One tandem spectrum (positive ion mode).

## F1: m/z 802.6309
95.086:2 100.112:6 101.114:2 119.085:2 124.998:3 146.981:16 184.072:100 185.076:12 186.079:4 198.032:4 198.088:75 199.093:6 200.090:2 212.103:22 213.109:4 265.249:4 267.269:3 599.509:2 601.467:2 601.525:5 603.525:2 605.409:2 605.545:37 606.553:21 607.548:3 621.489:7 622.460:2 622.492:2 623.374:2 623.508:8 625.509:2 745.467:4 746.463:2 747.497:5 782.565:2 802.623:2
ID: Ion C45H89NO8P+, likely [M+H]+ of C45H88NO8P; structure open. Likely class: Glycerophospholipids. Retention time: 525 s.
Assigned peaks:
100.112 C6H14N+
184.072 C5H15NO4P+
198.088 C6H17NO4P+
212.103 C7H19NO4P+
606.553 C35H77NO4P+ loss of C10H12O4
621.489 C34H70O7P+ loss of C11H19NO
802.623 precursor

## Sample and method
Source given for the study: animalia
Mass spectrometer: maXis
Preparation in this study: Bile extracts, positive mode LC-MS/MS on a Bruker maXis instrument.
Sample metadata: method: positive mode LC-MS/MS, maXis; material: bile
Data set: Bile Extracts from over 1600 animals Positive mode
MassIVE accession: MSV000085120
